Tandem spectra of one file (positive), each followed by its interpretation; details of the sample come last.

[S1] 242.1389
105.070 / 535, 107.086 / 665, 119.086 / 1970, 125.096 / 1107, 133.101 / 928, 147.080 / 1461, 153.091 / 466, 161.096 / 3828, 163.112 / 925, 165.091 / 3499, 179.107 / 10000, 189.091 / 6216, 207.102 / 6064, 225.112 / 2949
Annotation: Ion formula C12H20NO4+; adduct and structure open. Confidence 1.00. Retention time: 5.6 min.
Peaks:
- m/z 225.112 C12H17O4+
- m/z 207.102 C12H15O3+
- m/z 189.091 C12H13O2+
- m/z 179.107 C11H15O2+
- m/z 165.091 C10H13O2+
- m/z 163.112 C11H15O+
- m/z 161.096 C11H13O+
- m/z 153.091 C9H13O2+
- m/z 147.080 C10H11O+
- m/z 133.101 C10H13+
- m/z 125.096 C8H13O+
- m/z 119.086 C9H11+
- m/z 107.086 C8H11+
- m/z 105.070 C8H9+

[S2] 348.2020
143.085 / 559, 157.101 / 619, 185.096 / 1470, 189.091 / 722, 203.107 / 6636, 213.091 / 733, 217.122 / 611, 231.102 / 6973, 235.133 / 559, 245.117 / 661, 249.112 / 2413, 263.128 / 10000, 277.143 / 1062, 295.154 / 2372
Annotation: Ion C16H30NO7+, likely [M+NH4]+ of C16H26O7; structure open. Confidence 0.97. Retention time: 5.7 min.
Peaks:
- m/z 295.154 C16H23O5+
- m/z 277.143 C16H21O4+
- m/z 263.128 C15H19O4+
- m/z 249.112 C14H17O4+
- m/z 245.117 C15H17O3+
- m/z 235.133 C14H19O3+
- m/z 231.102 C14H15O3+
- m/z 217.122 C14H17O2+
- m/z 203.107 C13H15O2+
- m/z 189.091 C12H13O2+
- m/z 185.096 C13H13O+
- m/z 157.101 C12H13+
- m/z 143.085 C11H11+

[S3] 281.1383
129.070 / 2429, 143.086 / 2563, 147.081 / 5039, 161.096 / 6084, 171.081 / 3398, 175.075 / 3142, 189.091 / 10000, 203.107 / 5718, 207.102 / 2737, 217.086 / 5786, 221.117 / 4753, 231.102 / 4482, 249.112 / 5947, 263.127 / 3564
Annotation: Ion formula C15H21O5+; adduct and structure open. Confidence 1.00. Retention time: 5.5 min.
Peaks:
- m/z 263.127 C15H19O4+
- m/z 249.112 C14H17O4+
- m/z 231.102 C14H15O3+
- m/z 221.117 C13H17O3+
- m/z 217.086 C13H13O3+
- m/z 207.102 C12H15O3+
- m/z 203.107 C13H15O2+
- m/z 189.091 C12H13O2+
- m/z 175.075 C11H11O2+
- m/z 171.081 C12H11O+
- m/z 161.096 C11H13O+
- m/z 147.081 C10H11O+
- m/z 143.086 C11H11+
- m/z 129.070 C10H9+

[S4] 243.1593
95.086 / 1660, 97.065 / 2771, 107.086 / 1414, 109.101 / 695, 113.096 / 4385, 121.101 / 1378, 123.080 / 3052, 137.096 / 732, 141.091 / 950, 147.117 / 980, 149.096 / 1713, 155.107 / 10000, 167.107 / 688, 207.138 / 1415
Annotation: Ion formula C13H23O4+; adduct and structure open. Confidence 1.00. Retention time: 5.5 min.
Peaks:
- m/z 207.138 C13H19O2+
- m/z 167.107 C10H15O2+
- m/z 155.107 C9H15O2+
- m/z 149.096 C10H13O+
- m/z 147.117 C11H15+
- m/z 141.091 C8H13O2+
- m/z 137.096 C9H13O+
- m/z 123.080 C8H11O+
- m/z 121.101 C9H13+
- m/z 113.096 C7H13O+
- m/z 109.101 C8H13+
- m/z 107.086 C8H11+
- m/z 97.065 C6H9O+
- m/z 95.086 C7H11+

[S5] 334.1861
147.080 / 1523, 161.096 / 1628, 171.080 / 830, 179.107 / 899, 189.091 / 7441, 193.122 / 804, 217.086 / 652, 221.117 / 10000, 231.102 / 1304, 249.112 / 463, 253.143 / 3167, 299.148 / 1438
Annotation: Ion formula C15H28NO7+; adduct and structure open. Confidence 0.99. Retention time: 5.6 min.
Peaks:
- m/z 299.148 C15H23O6+
- m/z 253.143 C14H21O4+
- m/z 249.112 C14H17O4+
- m/z 231.102 C14H15O3+
- m/z 221.117 C13H17O3+
- m/z 217.086 C13H13O3+
- m/z 193.122 C12H17O2+
- m/z 189.091 C12H13O2+
- m/z 179.107 C11H15O2+
- m/z 171.080 C12H11O+
- m/z 161.096 C11H13O+
- m/z 147.080 C10H11O+

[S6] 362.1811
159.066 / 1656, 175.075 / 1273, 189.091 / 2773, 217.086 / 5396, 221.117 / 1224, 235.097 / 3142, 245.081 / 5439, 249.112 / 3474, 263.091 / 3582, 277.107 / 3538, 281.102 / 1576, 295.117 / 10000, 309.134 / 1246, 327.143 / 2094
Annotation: Ion C16H28NO8+, likely [M+NH4]+ of C16H24O8; structure open. Confidence 0.98. Retention time: 5.5 min.
Peaks:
- m/z 327.143 C16H23O7+
- m/z 309.134 C16H21O6+
- m/z 295.117 C15H19O6+
- m/z 281.102 C14H17O6+
- m/z 277.107 C15H17O5+
- m/z 263.091 C14H15O5+
- m/z 249.112 C14H17O4+
- m/z 245.081 C14H13O4+
- m/z 235.097 C13H15O4+
- m/z 221.117 C13H17O3+
- m/z 217.086 C13H13O3+
- m/z 189.091 C12H13O2+
- m/z 175.075 C11H11O2+
- m/z 159.066 C7H11O4+

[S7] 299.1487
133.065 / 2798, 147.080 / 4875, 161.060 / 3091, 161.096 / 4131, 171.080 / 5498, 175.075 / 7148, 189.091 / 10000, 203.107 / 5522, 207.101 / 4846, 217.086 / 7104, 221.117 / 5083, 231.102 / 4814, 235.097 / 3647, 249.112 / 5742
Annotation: Ion C15H23O6+, likely [M+H]+ of C15H22O6; structure open. Confidence 0.91. Retention time: 5.6 min.
Peaks:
- m/z 249.112 C14H17O4+
- m/z 235.097 C13H15O4+
- m/z 231.102 C14H15O3+
- m/z 221.117 C13H17O3+
- m/z 217.086 C13H13O3+
- m/z 207.101 C12H15O3+
- m/z 203.107 C13H15O2+
- m/z 189.091 C12H13O2+
- m/z 171.080 C12H11O+
- m/z 161.096 C11H13O+
- m/z 161.060 C10H9O2+
- m/z 147.080 C10H11O+
- m/z 133.065 C9H9O+

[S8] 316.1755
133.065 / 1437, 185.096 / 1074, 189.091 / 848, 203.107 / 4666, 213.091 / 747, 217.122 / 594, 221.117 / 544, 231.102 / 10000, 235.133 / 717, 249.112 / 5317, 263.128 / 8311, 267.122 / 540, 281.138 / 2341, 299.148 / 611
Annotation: Ion formula C15H26NO6+; adduct and structure open. Confidence 1.00. Retention time: 5.5 min.
Peaks:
- m/z 299.148 C15H23O6+
- m/z 281.138 C15H21O5+
- m/z 267.122 C14H19O5+
- m/z 263.128 C15H19O4+
- m/z 249.112 C14H17O4+
- m/z 235.133 C14H19O3+
- m/z 231.102 C14H15O3+
- m/z 221.117 C13H17O3+
- m/z 217.122 C14H17O2+
- m/z 213.091 C14H13O2+
- m/z 203.107 C13H15O2+
- m/z 189.091 C12H13O2+
- m/z 185.096 C13H13O+
- m/z 133.065 C9H9O+

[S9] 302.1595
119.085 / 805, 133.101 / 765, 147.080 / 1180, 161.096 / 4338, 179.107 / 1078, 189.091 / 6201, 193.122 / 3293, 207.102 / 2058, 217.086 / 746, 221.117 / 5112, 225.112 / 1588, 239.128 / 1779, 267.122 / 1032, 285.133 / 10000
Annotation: Ion C14H24NO6+, likely [M+NH4]+ of C14H20O6; structure open. Confidence 0.96. Retention time: 5.6 min.
Peaks:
- m/z 285.133 C14H21O6+
- m/z 267.122 C14H19O5+
- m/z 239.128 C13H19O4+
- m/z 225.112 C12H17O4+
- m/z 221.117 C13H17O3+
- m/z 217.086 C13H13O3+
- m/z 207.102 C12H15O3+
- m/z 193.122 C12H17O2+
- m/z 189.091 C12H13O2+
- m/z 179.107 C11H15O2+
- m/z 161.096 C11H13O+
- m/z 147.080 C10H11O+
- m/z 133.101 C10H13+
- m/z 119.085 C9H11+

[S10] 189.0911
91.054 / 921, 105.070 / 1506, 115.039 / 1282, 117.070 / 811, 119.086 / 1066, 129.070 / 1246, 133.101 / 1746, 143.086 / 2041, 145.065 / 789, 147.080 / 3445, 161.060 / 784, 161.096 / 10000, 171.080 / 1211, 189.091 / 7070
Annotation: Ion formula C12H13O2+; adduct and structure open. Confidence 0.99. May be an in-source fragment of S5. Retention time: 5.7 min.
Peaks:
- m/z 189.091 C12H13O2+ precursor
- m/z 171.080 C12H11O+
- m/z 161.096 C11H13O+
- m/z 161.060 C10H9O2+
- m/z 147.080 C10H11O+
- m/z 145.065 C10H9O+
- m/z 143.086 C11H11+
- m/z 133.101 C10H13+
- m/z 129.070 C10H9+
- m/z 119.086 C9H11+
- m/z 117.070 C9H9+
- m/z 105.070 C8H9+
- m/z 91.054 C7H7+

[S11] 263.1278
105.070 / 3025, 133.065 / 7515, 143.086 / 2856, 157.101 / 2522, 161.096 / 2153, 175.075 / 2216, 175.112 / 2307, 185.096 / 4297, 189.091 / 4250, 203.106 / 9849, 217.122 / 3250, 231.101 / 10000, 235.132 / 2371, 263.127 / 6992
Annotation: Ion formula C15H19O4+; adduct and structure open. Confidence 1.00. Retention time: 5.5 min.
Peaks:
- m/z 263.127 C15H19O4+ precursor
- m/z 235.132 C14H19O3+
- m/z 231.101 C14H15O3+
- m/z 217.122 C14H17O2+
- m/z 203.106 C13H15O2+
- m/z 189.091 C12H13O2+
- m/z 185.096 C13H13O+
- m/z 175.112 C12H15O+
- m/z 175.075 C11H11O2+
- m/z 161.096 C11H13O+
- m/z 157.101 C12H13+
- m/z 143.086 C11H11+
- m/z 133.065 C9H9O+
- m/z 105.070 C8H9+

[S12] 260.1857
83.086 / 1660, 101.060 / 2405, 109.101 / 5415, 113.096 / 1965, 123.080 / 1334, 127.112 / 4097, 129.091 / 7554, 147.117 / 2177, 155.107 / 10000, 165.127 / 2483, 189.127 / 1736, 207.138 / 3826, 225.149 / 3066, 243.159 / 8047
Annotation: Ion formula C13H26NO4+; adduct and structure open. Confidence 1.00. Retention time: 5.5 min.
Peaks:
- m/z 243.159 C13H23O4+
- m/z 225.149 C13H21O3+
- m/z 207.138 C13H19O2+
- m/z 189.127 C13H17O+
- m/z 165.127 C11H17O+
- m/z 155.107 C9H15O2+
- m/z 147.117 C11H15+
- m/z 129.091 C7H13O2+
- m/z 127.112 C8H15O+
- m/z 123.080 C8H11O+
- m/z 113.096 C7H13O+
- m/z 109.101 C8H13+
- m/z 101.060 C5H9O2+
- m/z 83.086 C6H11+

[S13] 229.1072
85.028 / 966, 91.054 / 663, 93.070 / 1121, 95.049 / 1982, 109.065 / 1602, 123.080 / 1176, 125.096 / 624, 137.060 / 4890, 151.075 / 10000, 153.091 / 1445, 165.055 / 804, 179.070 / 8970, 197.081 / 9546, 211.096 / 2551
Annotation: Ion C11H17O5+, likely [M+H]+ of C11H16O5; structure open. Confidence 0.99. Retention time: 5.5 min.
Peaks:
- m/z 211.096 C11H15O4+
- m/z 197.081 C10H13O4+
- m/z 179.070 C10H11O3+
- m/z 165.055 C9H9O3+
- m/z 153.091 C9H13O2+
- m/z 151.075 C9H11O2+
- m/z 137.060 C8H9O2+
- m/z 125.096 C8H13O+
- m/z 123.080 C8H11O+
- m/z 109.065 C7H9O+
- m/z 95.049 C6H7O+
- m/z 93.070 C7H9+
- m/z 91.054 C7H7+
- m/z 85.028 C4H5O2+

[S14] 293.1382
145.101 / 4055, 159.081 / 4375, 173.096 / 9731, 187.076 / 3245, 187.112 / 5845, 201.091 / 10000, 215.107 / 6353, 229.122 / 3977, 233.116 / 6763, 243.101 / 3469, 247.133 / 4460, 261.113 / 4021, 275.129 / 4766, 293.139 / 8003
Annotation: Ion formula C16H21O5+; adduct and structure open. Confidence 1.00. Retention time: 5.5 min.
Peaks:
- m/z 293.139 C16H21O5+ precursor
- m/z 275.129 C16H19O4+
- m/z 261.113 C15H17O4+
- m/z 247.133 C15H19O3+
- m/z 243.101 C15H15O3+
- m/z 229.122 C15H17O2+
- m/z 215.107 C14H15O2+
- m/z 201.091 C13H13O2+
- m/z 187.112 C13H15O+
- m/z 187.076 C12H11O2+
- m/z 173.096 C12H13O+
- m/z 159.081 C11H11O+
- m/z 145.101 C11H13+

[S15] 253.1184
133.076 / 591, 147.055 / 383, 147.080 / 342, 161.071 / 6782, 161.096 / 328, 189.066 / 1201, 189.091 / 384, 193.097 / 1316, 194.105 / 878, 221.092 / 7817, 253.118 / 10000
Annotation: Ion formula C12H17N2O4+; adduct and structure open. Confidence 1.00. Retention time: 5.6 min.
Peaks:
- m/z 253.118 C12H17N2O4+ precursor
- m/z 221.092 C11H13N2O3+
- m/z 194.105 C10H14N2O2+•
- m/z 193.097 C10H13N2O2+
- m/z 189.066 C10H9N2O2+
- m/z 161.096 C11H13O+
- m/z 161.071 C9H9N2O+
- m/z 147.080 C10H11O+
- m/z 147.055 C8H7N2O+
- m/z 133.076 C8H9N2+

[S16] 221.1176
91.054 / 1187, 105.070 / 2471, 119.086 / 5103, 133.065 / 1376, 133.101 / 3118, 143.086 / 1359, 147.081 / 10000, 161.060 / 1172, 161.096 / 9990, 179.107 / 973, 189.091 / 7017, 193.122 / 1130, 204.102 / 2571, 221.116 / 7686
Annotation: Unassigned. Retention time: 5.4 min.

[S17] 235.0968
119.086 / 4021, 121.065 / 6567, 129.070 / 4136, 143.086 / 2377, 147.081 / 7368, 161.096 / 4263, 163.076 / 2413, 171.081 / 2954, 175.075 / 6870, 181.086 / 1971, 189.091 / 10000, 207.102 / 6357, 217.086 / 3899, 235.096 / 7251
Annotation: Ion formula C13H15O4+; adduct and structure open. Confidence 1.00. Retention time: 5.4 min.
Peaks:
- m/z 235.096 C13H15O4+ precursor
- m/z 217.086 C13H13O3+
- m/z 207.102 C12H15O3+
- m/z 189.091 C12H13O2+
- m/z 181.086 C10H13O3+
- m/z 175.075 C11H11O2+
- m/z 171.081 C12H11O+
- m/z 163.076 C10H11O2+
- m/z 161.096 C11H13O+
- m/z 147.081 C10H11O+
- m/z 143.086 C11H11+
- m/z 129.070 C10H9+
- m/z 121.065 C8H9O+
- m/z 119.086 C9H11+

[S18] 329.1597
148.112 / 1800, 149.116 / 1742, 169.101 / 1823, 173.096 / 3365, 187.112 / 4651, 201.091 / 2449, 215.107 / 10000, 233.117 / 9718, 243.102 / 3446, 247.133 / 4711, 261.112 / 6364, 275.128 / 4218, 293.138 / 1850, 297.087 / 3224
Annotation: Ion C16H25O7+, likely [M+H]+ of C16H24O7; structure open. Confidence 0.98. Retention time: 5.4 min.
Peaks:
- m/z 293.138 C16H21O5+
- m/z 275.128 C16H19O4+
- m/z 261.112 C15H17O4+
- m/z 247.133 C15H19O3+
- m/z 243.102 C15H15O3+
- m/z 233.117 C14H17O3+
- m/z 215.107 C14H15O2+
- m/z 201.091 C13H13O2+
- m/z 187.112 C13H15O+
- m/z 173.096 C12H13O+
- m/z 169.101 C13H13+

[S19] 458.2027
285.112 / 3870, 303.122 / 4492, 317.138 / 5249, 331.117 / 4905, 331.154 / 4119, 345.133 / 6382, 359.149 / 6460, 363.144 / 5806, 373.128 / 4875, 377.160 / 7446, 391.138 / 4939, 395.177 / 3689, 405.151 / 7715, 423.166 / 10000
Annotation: Ion C21H32NO10+, likely [M+NH4]+ of C21H28O10; structure open. Confidence 0.94. Retention time: 5.5 min.
Peaks:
- m/z 423.166 C21H27O9+
- m/z 391.138 C20H23O8+
- m/z 377.160 C20H25O7+
- m/z 373.128 C20H21O7+
- m/z 363.144 C19H23O7+
- m/z 359.149 C20H23O6+
- m/z 345.133 C19H21O6+
- m/z 331.154 C19H23O5+
- m/z 331.117 C18H19O6+
- m/z 317.138 C18H21O5+

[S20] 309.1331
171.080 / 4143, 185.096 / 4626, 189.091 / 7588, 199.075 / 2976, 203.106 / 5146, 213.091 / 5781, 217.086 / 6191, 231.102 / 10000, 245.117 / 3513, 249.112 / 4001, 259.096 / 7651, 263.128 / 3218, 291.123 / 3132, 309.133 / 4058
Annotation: Ion formula C16H21O6+; adduct and structure open. Confidence 1.00. Retention time: 5.6 min.
Peaks:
- m/z 309.133 C16H21O6+ precursor
- m/z 291.123 C16H19O5+
- m/z 263.128 C15H19O4+
- m/z 259.096 C15H15O4+
- m/z 249.112 C14H17O4+
- m/z 245.117 C15H17O3+
- m/z 231.102 C14H15O3+
- m/z 217.086 C13H13O3+
- m/z 213.091 C14H13O2+
- m/z 203.106 C13H15O2+
- m/z 199.075 C13H11O2+
- m/z 189.091 C12H13O2+
- m/z 185.096 C13H13O+
- m/z 171.080 C12H11O+

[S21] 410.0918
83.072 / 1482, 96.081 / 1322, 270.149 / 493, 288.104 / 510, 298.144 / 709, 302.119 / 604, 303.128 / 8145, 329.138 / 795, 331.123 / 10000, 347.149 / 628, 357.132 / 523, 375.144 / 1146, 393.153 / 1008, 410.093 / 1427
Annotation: Unknown. Retention time: 5.5 min.

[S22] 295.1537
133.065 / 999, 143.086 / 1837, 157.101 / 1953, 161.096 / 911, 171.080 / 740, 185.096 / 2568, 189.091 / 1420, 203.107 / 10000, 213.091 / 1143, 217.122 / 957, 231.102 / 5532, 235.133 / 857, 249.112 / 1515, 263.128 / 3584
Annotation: Ion formula C16H23O5+; adduct and structure open. Confidence 1.00. Retention time: 5.7 min.
Peaks:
- m/z 263.128 C15H19O4+
- m/z 249.112 C14H17O4+
- m/z 235.133 C14H19O3+
- m/z 231.102 C14H15O3+
- m/z 217.122 C14H17O2+
- m/z 213.091 C14H13O2+
- m/z 203.107 C13H15O2+
- m/z 189.091 C12H13O2+
- m/z 185.096 C13H13O+
- m/z 161.096 C11H13O+
- m/z 157.101 C12H13+
- m/z 143.086 C11H11+
- m/z 133.065 C9H9O+

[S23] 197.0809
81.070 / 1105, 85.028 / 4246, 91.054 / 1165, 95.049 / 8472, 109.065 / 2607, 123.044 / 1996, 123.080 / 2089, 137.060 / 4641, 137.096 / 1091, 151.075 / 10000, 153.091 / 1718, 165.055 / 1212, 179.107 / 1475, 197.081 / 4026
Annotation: Ion formula C10H13O4+; adduct and structure open. Confidence 1.00. Retention time: 5.5 min.
Peaks:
- m/z 197.081 C10H13O4+ precursor
- m/z 165.055 C9H9O3+
- m/z 153.091 C9H13O2+
- m/z 151.075 C9H11O2+
- m/z 137.060 C8H9O2+
- m/z 123.080 C8H11O+
- m/z 123.044 C7H7O2+
- m/z 109.065 C7H9O+
- m/z 95.049 C6H7O+
- m/z 91.054 C7H7+
- m/z 85.028 C4H5O2+
- m/z 81.070 C6H9+

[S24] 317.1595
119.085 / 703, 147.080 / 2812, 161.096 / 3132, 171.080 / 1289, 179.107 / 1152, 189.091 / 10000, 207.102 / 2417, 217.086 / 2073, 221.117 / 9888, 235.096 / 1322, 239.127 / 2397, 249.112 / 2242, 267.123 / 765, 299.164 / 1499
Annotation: Ion C15H25O7+, likely [M+H]+ of C15H24O7; structure open. Confidence 0.97. Retention time: 5.7 min.
Peaks:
- m/z 267.123 C14H19O5+
- m/z 249.112 C14H17O4+
- m/z 239.127 C13H19O4+
- m/z 235.096 C13H15O4+
- m/z 221.117 C13H17O3+
- m/z 217.086 C13H13O3+
- m/z 207.102 C12H15O3+
- m/z 189.091 C12H13O2+
- m/z 179.107 C11H15O2+
- m/z 171.080 C12H11O+
- m/z 161.096 C11H13O+
- m/z 147.080 C10H11O+
- m/z 119.085 C9H11+

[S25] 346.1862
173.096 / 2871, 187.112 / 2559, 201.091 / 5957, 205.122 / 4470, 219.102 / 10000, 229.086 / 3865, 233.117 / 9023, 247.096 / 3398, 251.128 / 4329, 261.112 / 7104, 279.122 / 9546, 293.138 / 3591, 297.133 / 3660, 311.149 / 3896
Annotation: Ion C16H28NO7+, likely [M+NH4]+ of C16H24O7; structure open. Confidence 0.96. Retention time: 5.7 min.
Peaks:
- m/z 311.149 C16H23O6+
- m/z 297.133 C15H21O6+
- m/z 293.138 C16H21O5+
- m/z 279.122 C15H19O5+
- m/z 261.112 C15H17O4+
- m/z 251.128 C14H19O4+
- m/z 247.096 C14H15O4+
- m/z 233.117 C14H17O3+
- m/z 229.086 C14H13O3+
- m/z 219.102 C13H15O3+
- m/z 205.122 C13H17O2+
- m/z 201.091 C13H13O2+
- m/z 187.112 C13H15O+
- m/z 173.096 C12H13O+

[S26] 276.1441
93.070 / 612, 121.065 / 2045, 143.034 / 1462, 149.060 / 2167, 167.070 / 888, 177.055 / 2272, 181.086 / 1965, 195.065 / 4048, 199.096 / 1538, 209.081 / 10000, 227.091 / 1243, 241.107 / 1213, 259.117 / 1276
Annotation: Ion C12H22NO6+, likely [M+NH4]+ of C12H18O6; structure open. Confidence 1.00. Retention time: 5.6 min.
Peaks:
- m/z 259.117 C12H19O6+
- m/z 241.107 C12H17O5+
- m/z 227.091 C11H15O5+
- m/z 209.081 C11H13O4+
- m/z 199.096 C10H15O4+
- m/z 195.065 C10H11O4+
- m/z 181.086 C10H13O3+
- m/z 177.055 C10H9O3+
- m/z 167.070 C9H11O3+
- m/z 149.060 C9H9O2+
- m/z 143.034 C6H7O4+
- m/z 121.065 C8H9O+
- m/z 93.070 C7H9+

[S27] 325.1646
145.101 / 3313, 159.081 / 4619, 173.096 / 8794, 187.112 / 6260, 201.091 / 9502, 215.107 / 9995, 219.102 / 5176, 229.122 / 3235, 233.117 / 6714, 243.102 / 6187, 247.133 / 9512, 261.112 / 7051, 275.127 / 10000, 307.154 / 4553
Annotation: Ion C17H25O6+, likely [M+H]+ of C17H24O6; structure open. Confidence 0.89. Retention time: 5.7 min.
Peaks:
- m/z 307.154 C17H23O5+
- m/z 275.127 C16H19O4+
- m/z 261.112 C15H17O4+
- m/z 247.133 C15H19O3+
- m/z 243.102 C15H15O3+
- m/z 233.117 C14H17O3+
- m/z 229.122 C15H17O2+
- m/z 219.102 C13H15O3+
- m/z 215.107 C14H15O2+
- m/z 187.112 C13H15O+
- m/z 173.096 C12H13O+
- m/z 159.081 C11H11O+
- m/z 145.101 C11H13+

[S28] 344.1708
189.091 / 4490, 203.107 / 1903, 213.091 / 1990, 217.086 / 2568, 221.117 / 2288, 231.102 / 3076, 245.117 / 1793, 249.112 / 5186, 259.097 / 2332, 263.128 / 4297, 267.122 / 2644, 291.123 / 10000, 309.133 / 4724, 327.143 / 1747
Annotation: Ion C16H26NO7+, likely [M+NH4]+ of C16H22O7; structure open. Confidence 0.94. Retention time: 5.5 min.
Peaks:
- m/z 327.143 C16H23O7+
- m/z 309.133 C16H21O6+
- m/z 291.123 C16H19O5+
- m/z 267.122 C14H19O5+
- m/z 263.128 C15H19O4+
- m/z 259.097 C15H15O4+
- m/z 249.112 C14H17O4+
- m/z 245.117 C15H17O3+
- m/z 231.102 C14H15O3+
- m/z 221.117 C13H17O3+
- m/z 217.086 C13H13O3+
- m/z 213.091 C14H13O2+
- m/z 203.107 C13H15O2+
- m/z 189.091 C12H13O2+

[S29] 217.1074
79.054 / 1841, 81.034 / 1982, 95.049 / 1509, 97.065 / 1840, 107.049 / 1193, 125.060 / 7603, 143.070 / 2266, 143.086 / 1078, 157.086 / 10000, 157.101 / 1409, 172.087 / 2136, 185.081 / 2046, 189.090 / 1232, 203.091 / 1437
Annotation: Ion C10H17O5+, likely [M+H]+ of C10H16O5; structure open. Confidence 0.93. Retention time: 5.6 min.
Peaks:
- m/z 203.091 C9H15O5+
- m/z 185.081 C9H13O4+
- m/z 157.086 C8H13O3+
- m/z 143.070 C7H11O3+
- m/z 125.060 C7H9O2+
- m/z 107.049 C7H7O+
- m/z 97.065 C6H9O+
- m/z 95.049 C6H7O+
- m/z 81.034 C5H5O+
- m/z 79.054 C6H7+

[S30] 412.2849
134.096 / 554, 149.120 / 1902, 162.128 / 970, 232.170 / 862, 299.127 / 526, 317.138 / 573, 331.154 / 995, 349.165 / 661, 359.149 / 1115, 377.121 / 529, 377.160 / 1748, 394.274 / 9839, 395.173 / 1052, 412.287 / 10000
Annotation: Ion formula C26H38NO3+; adduct and structure open. Confidence 1.00. Retention time: 5.5 min.
Peaks:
- m/z 412.287 C26H38NO3+ precursor
- m/z 394.274 C26H36NO2+
- m/z 232.170 C15H22NO+
- m/z 162.128 C11H16N+
- m/z 149.120 C10H15N+•
- m/z 134.096 C9H12N+

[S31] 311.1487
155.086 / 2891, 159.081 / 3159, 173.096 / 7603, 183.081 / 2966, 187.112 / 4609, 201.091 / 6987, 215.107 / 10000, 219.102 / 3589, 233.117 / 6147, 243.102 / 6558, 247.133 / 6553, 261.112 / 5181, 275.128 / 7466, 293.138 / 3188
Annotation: Ion formula C16H23O6+; adduct and structure open. Confidence 1.00. Retention time: 5.4 min.
Peaks:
- m/z 293.138 C16H21O5+
- m/z 275.128 C16H19O4+
- m/z 261.112 C15H17O4+
- m/z 247.133 C15H19O3+
- m/z 243.102 C15H15O3+
- m/z 233.117 C14H17O3+
- m/z 219.102 C13H15O3+
- m/z 215.107 C14H15O2+
- m/z 201.091 C13H13O2+
- m/z 187.112 C13H15O+
- m/z 183.081 C13H11O+
- m/z 173.096 C12H13O+
- m/z 159.081 C11H11O+
- m/z 155.086 C12H11+

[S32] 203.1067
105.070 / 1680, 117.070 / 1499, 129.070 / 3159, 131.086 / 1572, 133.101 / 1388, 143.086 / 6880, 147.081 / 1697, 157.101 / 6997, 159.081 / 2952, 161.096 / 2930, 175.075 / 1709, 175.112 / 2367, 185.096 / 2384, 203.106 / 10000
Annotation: Ion formula C13H15O2+; adduct and structure open. Confidence 1.00. Retention time: 5.7 min.
Peaks:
- m/z 203.106 C13H15O2+ precursor
- m/z 185.096 C13H13O+
- m/z 175.112 C12H15O+
- m/z 175.075 C11H11O2+
- m/z 161.096 C11H13O+
- m/z 159.081 C11H11O+
- m/z 157.101 C12H13+
- m/z 147.081 C10H11O+
- m/z 143.086 C11H11+
- m/z 133.101 C10H13+
- m/z 131.086 C10H11+
- m/z 129.070 C10H9+
- m/z 117.070 C9H9+
- m/z 105.070 C8H9+

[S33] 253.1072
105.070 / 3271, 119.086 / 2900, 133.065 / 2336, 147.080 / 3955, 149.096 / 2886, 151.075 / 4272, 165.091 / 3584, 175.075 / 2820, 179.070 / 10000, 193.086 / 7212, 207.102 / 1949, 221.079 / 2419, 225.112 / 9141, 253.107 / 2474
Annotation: Ion formula C13H17O5+; adduct and structure open. Confidence 1.00. Retention time: 5.7 min.
Peaks:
- m/z 253.107 C13H17O5+ precursor
- m/z 225.112 C12H17O4+
- m/z 207.102 C12H15O3+
- m/z 193.086 C11H13O3+
- m/z 179.070 C10H11O3+
- m/z 175.075 C11H11O2+
- m/z 165.091 C10H13O2+
- m/z 151.075 C9H11O2+
- m/z 149.096 C10H13O+
- m/z 147.080 C10H11O+
- m/z 133.065 C9H9O+
- m/z 119.086 C9H11+
- m/z 105.070 C8H9+

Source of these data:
Source given for the study: environmental samples
Mass spectrometer: Q Exactive
Sample: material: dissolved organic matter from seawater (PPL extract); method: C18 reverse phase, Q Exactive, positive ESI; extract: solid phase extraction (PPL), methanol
Dataset: Lab ETNP 2017 and 2018
MassIVE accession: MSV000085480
